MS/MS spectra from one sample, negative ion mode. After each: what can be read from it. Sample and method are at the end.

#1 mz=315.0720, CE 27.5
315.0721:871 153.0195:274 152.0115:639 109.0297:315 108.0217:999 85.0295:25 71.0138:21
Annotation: Ion C13H15O9-, likely [M-H]- of C13H16O9; structure open. Class: Organooxygen compounds. Estimated probability 1.00.
Structure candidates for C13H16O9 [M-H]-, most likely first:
  gentisic acid 5-O-beta-glucoside, O=C(O)c1cc(OC2OC(CO)C(O)C(O)C2O)ccc1O: 0.15
  Protocatechuic acid 4-O-beta-glucoside, O=C(O)c1ccc(OC2OC(CO)C(O)C(O)C2O)c(O)c1: 0.04
  2,3-dihydroxybenzoic acid 3-O-glucoside, O=C(O)c1cccc(OC2OC(CO)C(O)C(O)C2O)c1O: 0.03
  2,5-dihydroxybenzoic acid 2-O-glucoside, O=C(O)c1cc(O)ccc1OC1OC(CO)C(O)C(O)C1O: 0.03
  other: 0.75
Peaks:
  m/z 108.0217 C6H4O2-•
  m/z 109.0297 C6H5O2-
  m/z 152.0115 C7H4O4-•
  m/z 153.0195 C7H5O4- loss of C6H10O5
  m/z 315.0721 C13H15O9- (precursor)

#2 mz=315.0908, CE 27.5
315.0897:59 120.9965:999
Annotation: Ion C14H19O6S-, likely [M-H]- of C14H20O6S; structure open. Estimated probability 0.98.
Structure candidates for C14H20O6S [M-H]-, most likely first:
  CC1CCCC=CC(=O)CC(SCC(O)C(=O)O)C(=O)O1 (in silico): 0.15
  CCCC(SCC(O)C(=O)O)c1c(OC)cc(=O)oc1C: 0.10
  other: 0.75
Peaks:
  m/z 120.9965 C3H5O3S- loss of C11H14O3
  m/z 315.0897 C14H19O6S- (precursor)

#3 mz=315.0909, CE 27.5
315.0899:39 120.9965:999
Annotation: Ion C14H19O6S-, likely [M-H]- of C14H20O6S; structure open. Estimated probability 0.98.
Structure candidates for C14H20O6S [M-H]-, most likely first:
  CC1CCCC=CC(=O)CC(SCC(O)C(=O)O)C(=O)O1 (in silico): 0.15
  CCCC(SCC(O)C(=O)O)c1c(OC)cc(=O)oc1C: 0.10
  other: 0.75
Peaks:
  m/z 120.9965 C3H5O3S- loss of C11H14O3
  m/z 315.0899 C14H19O6S- (precursor)

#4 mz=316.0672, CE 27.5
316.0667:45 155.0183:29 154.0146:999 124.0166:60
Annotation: Ion C12H14NO9-, likely [M-H]- of C12H15NO9; structure open. Class: Organooxygen compounds. Estimated probability 1.00.
Structure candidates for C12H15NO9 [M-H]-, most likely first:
  O=[N+]([O-])c1ccc(O)c(OC2OC(CO)C(O)C(O)C2O)c1 (in silico): 0.07
  O=[N+]([O-])c1ccc(OC2OC(CO)C(O)C(O)C2O)c(O)c1 (in silico): 0.06
  other: 0.87
Peaks:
  m/z 154.0146 C6H4NO4- loss of C6H10O5
  m/z 316.0667 C12H14NO9- (precursor)

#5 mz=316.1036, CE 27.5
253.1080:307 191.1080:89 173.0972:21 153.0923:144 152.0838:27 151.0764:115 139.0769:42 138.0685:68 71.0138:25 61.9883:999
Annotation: Composition C13H18NO8-; not identified further. Estimated probability 0.97.
Peaks:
  m/z 139.0769 C8H11O2- loss of C5H7NO6
  m/z 151.0764 C9H11O2- loss of C4H7NO6
  m/z 153.0923 C9H13O2- loss of C4H5NO6
  m/z 191.1080 C12H15O2- loss of CH3NO6

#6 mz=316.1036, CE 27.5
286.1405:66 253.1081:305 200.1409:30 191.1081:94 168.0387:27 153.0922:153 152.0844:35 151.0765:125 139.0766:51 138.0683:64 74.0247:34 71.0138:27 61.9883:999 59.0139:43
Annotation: Composition C13H18NO8-; not identified further. Estimated probability 0.97.
Peaks:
  m/z 59.0139 C2H3O2-
  m/z 139.0766 C8H11O2- loss of C5H7NO6
  m/z 151.0765 C9H11O2- loss of C4H7NO6
  m/z 153.0922 C9H13O2- loss of C4H5NO6
  m/z 191.1081 C12H15O2- loss of CH3NO6

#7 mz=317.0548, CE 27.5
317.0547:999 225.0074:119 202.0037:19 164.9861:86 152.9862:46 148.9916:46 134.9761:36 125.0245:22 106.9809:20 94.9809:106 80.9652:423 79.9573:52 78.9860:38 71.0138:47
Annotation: Ion C9H17O10S-, likely [M-H]- of C9H18O10S; structure open. Estimated probability 0.96.
Structure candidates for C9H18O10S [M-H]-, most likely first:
  O=S(=O)(O)CC1OC(OCC(O)CO)C(O)C(O)C1O: 0.44
  O=S(=O)(O)CC1OC(OC(CO)CO)C(O)C(O)C1O: 0.19
  other: 0.37
Peaks:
  m/z 71.0138 C3H3O2-
  m/z 78.9860 CH3O2S-
  m/z 80.9652 HO3S-
  m/z 94.9809 CH3O3S-
  m/z 106.9809 C2H3O3S-
  m/z 125.0245 C6H5O3- loss of C3H12O7S
  m/z 134.9761 C3H3O4S- loss of C6H14O6
  m/z 148.9916 C4H5O4S- loss of C5H12O6
  m/z 152.9862 C3H5O5S- loss of C6H12O5
  m/z 164.9861 C4H5O5S- loss of C5H12O5
  m/z 225.0074 C6H9O7S- loss of C3H8O3
  m/z 317.0547 C9H17O10S- (precursor)

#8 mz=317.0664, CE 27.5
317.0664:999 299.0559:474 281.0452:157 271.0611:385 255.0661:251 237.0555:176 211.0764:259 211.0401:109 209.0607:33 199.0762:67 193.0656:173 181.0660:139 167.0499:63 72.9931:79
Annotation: Composition C16H13O7-; not identified further. Estimated probability 1.00.
Peaks:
  m/z 72.9931 C2HO3-
  m/z 167.0499 C12H7O- loss of C4H6O6
  m/z 181.0660 C13H9O- loss of C3H4O6
  m/z 193.0656 C14H9O- loss of C2H4O6
  m/z 199.0762 C13H11O2- loss of C3H2O5
  m/z 209.0607 C14H9O2- loss of C2H4O5
  m/z 211.0401 C13H7O3- loss of C3H6O4
  m/z 211.0764 C14H11O2- loss of C2H2O5
  m/z 237.0555 C15H9O3- loss of CH4O4
  m/z 255.0661 C15H11O4- loss of CH2O3
  m/z 271.0611 C15H11O5- loss of CH2O2
  m/z 299.0559 C16H11O6- loss of H2O
  m/z 317.0664 C16H13O7- (precursor)

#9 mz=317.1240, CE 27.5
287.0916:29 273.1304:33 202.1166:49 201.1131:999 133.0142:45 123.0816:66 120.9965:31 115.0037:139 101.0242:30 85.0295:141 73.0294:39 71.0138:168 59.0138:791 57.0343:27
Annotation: Tentative composition C14H21O8-. Estimated probability 0.85.
Peaks:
  m/z 59.0138 C2H3O2-
  m/z 71.0138 C3H3O2-
  m/z 85.0295 C4H5O2-
  m/z 115.0037 C4H3O4-
  m/z 123.0816 C8H11O- loss of C6H10O7
  m/z 133.0142 C4H5O5- loss of C10H16O3
  m/z 201.1131 C10H17O4- loss of C4H4O4

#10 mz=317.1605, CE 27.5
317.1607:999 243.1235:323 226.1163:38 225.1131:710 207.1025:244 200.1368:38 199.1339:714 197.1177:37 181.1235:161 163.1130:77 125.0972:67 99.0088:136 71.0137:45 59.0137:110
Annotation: Composition C15H25O7-; not identified further. Estimated probability 1.00.
Peaks:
  m/z 59.0137 C2H3O2-
  m/z 71.0137 C3H3O2-
  m/z 99.0088 C4H3O3-
  m/z 125.0972 C8H13O- loss of C7H12O6
  m/z 163.1130 C11H15O- loss of C4H10O6
  m/z 181.1235 C11H17O2- loss of C4H8O5
  m/z 199.1339 C11H19O3- loss of C4H6O4
  m/z 207.1025 C12H15O3- loss of C3H10O4
  m/z 225.1131 C12H17O4- loss of C3H8O3
  m/z 243.1235 C12H19O5- loss of C3H6O2
  m/z 317.1607 C15H25O7- (precursor)

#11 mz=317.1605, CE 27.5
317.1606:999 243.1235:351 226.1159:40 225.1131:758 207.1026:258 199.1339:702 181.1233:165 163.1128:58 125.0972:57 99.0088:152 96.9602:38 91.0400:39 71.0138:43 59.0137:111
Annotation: Composition C15H25O7-; not identified further. Estimated probability 1.00.
Peaks:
  m/z 59.0137 C2H3O2-
  m/z 71.0138 C3H3O2-
  m/z 91.0400 C3H7O3-
  m/z 99.0088 C4H3O3-
  m/z 125.0972 C8H13O- loss of C7H12O6
  m/z 163.1128 C11H15O- loss of C4H10O6
  m/z 181.1233 C11H17O2- loss of C4H8O5
  m/z 199.1339 C11H19O3- loss of C4H6O4
  m/z 207.1026 C12H15O3- loss of C3H10O4
  m/z 225.1131 C12H17O4- loss of C3H8O3
  m/z 243.1235 C12H19O5- loss of C3H6O2
  m/z 317.1606 C15H25O7- (precursor)

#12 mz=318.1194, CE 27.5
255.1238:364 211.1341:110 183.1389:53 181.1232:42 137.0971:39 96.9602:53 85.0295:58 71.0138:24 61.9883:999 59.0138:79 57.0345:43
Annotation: Composition C13H20NO8-; not identified further. Estimated probability 0.98.
Peaks:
  m/z 57.0345 C3H5O-
  m/z 59.0138 C2H3O2-
  m/z 85.0295 C4H5O2-
  m/z 181.1232 C11H17O2- loss of C2H3NO6
  m/z 183.1389 C11H19O2- loss of C2HNO6
  m/z 211.1341 C12H19O3- loss of CHNO5

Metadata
Species named by the depositors: Melia azedarach
Mass spectrometer: Q Exactive
Study: Reference metabolome of Melia azedarach, several tissues, redundant spectra removed
